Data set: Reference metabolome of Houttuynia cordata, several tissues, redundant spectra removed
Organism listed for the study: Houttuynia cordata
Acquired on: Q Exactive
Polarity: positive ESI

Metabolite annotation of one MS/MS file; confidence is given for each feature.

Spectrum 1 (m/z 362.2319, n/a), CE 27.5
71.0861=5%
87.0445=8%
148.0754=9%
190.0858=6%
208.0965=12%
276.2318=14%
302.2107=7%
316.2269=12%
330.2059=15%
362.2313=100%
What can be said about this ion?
Ion formula C21H32NO4+; adduct and structure open.
Chance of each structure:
  CCCCCCCCCCCC(=O)NC(=Cc1ccc(O)cc1)C(=O)O as [M+H]+ 0.06
  3-(3,4-dihydroxyphenyl)-2-(dodecanoylamino)propanoic acid, CCCCCCCCCCCC(=O)NC(Cc1ccc(O)c(O)c1)C(=O)O as [M+H-H2O]+ (in silico) 0.04
  none of these 0.90
Fragment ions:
  71.0861 C5H11+
  87.0445 C4H7O2+
  148.0754 C9H10NO+
  190.0858 C11H12NO2+ (C10H20O2 lost)
  208.0965 C11H14NO3+ (C10H18O lost)
  276.2318 C18H30NO+ (C3H2O3 lost)
  302.2107 C19H28NO2+ (C2H4O2 lost)
  316.2269 C20H30NO2+ (CH2O2 lost)
  330.2059 C20H28NO3+ (CH4O lost)
  362.2313 C21H32NO4+ (precursor)

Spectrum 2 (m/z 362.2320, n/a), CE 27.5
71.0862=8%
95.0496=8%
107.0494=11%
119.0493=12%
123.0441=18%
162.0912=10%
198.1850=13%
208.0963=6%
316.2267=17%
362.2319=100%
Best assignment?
Likely formula C21H31NO4 ([M+H]+, ion C21H32NO4+).
Chance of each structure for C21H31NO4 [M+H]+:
  CCCCCCCCCC(=O)C=CNC(Cc1ccc(O)cc1)C(=O)O (in silico) 0.18
  none of these 0.82
Fragment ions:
  71.0862 C5H11+
  95.0496 C6H7O+
  107.0494 C7H7O+
  119.0493 C8H7O+
  123.0441 C7H7O2+
  162.0912 C10H12NO+
  198.1850 C12H24NO+ (C9H8O3 lost)
  208.0963 C11H14NO3+ (C10H18O lost)
  316.2267 C20H30NO2+ (CH2O2 lost)
  362.2319 C21H32NO4+ (precursor)

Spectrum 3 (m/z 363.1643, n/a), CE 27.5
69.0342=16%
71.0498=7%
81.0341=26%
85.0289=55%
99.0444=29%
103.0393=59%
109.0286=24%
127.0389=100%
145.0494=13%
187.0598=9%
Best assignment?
Ion formula C16H27O9+; adduct and structure open.
Fragment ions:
  69.0342 C4H5O+
  71.0498 C4H7O+
  81.0341 C5H5O+
  85.0289 C4H5O2+
  99.0444 C5H7O2+
  103.0393 C4H7O3+
  109.0286 C6H5O2+
  127.0389 C6H7O3+
  145.0494 C6H9O4+
  187.0598 C8H11O5+ (C8H16O4 lost)

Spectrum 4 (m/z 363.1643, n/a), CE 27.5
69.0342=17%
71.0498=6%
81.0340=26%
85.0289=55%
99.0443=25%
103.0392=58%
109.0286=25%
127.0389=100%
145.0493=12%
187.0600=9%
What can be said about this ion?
Ion formula C16H27O9+; adduct and structure open.
Fragment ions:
  69.0342 C4H5O+
  71.0498 C4H7O+
  81.0340 C5H5O+
  85.0289 C4H5O2+
  99.0443 C5H7O2+
  103.0392 C4H7O3+
  109.0286 C6H5O2+
  127.0389 C6H7O3+
  145.0493 C6H9O4+
  187.0600 C8H11O5+ (C8H16O4 lost)

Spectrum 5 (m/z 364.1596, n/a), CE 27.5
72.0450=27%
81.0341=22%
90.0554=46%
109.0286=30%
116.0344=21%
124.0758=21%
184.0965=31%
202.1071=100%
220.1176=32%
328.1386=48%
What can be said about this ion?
Ion formula C15H26NO9+; adduct and structure open.
Fragment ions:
  72.0450 C3H6NO+
  81.0341 C5H5O+
  90.0554 C3H8NO2+
  109.0286 C6H5O2+
  116.0344 C4H6NO3+
  124.0758 C7H10NO+
  184.0965 C9H14NO3+ (C6H12O6 lost)
  202.1071 C9H16NO4+ (C6H10O5 lost)
  220.1176 C9H18NO5+ (C6H8O4 lost)
  328.1386 C15H22NO7+ (2 H2O lost)

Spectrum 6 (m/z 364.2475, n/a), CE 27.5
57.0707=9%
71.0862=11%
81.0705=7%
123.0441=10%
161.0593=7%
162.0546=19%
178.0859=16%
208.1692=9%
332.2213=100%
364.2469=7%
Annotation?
Likely formula C21H33NO4 ([M+H]+, ion C21H34NO4+).
Chance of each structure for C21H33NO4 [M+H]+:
  CCCCCCCCCC(=O)C=CNCC(OC)c1ccc(O)c(O)c1 (in silico) 0.19
  none of these 0.81
Fragment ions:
  57.0707 C4H9+
  71.0862 C5H11+
  81.0705 C6H9+
  123.0441 C7H7O2+
  161.0593 C10H9O2+
  162.0546 C9H8NO2+
  178.0859 C10H12NO2+ (C11H22O2 lost)
  208.1692 C13H22NO+ (C8H12O3 lost)
  332.2213 C20H30NO3+ (CH4O lost)
  364.2469 C21H34NO4+ (precursor)

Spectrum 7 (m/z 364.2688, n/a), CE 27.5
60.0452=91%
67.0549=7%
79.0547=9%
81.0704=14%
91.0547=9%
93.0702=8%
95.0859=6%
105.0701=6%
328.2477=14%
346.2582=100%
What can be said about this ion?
Likely formula C18H37NO6 ([M+H]+, ion C18H38NO6+).
Fragment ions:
  60.0452 C2H6NO+
  67.0549 C5H7+
  79.0547 C6H7+
  81.0704 C6H9+
  91.0547 C7H7+
  93.0702 C7H9+
  95.0859 C7H11+
  105.0701 C8H9+
  328.2477 C18H34NO4+ (2 H2O lost)
  346.2582 C18H36NO5+ (H2O lost)

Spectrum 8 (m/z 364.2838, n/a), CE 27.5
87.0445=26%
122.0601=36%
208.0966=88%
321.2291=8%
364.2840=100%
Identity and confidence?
Formula only (level 4): C22H37NO3, [M+H]+.
Fragment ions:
  87.0445 C4H7O2+
  122.0601 C7H8NO+
  208.0966 C11H14NO3+ (C11H24 lost)
  364.2840 C22H38NO3+ (precursor)
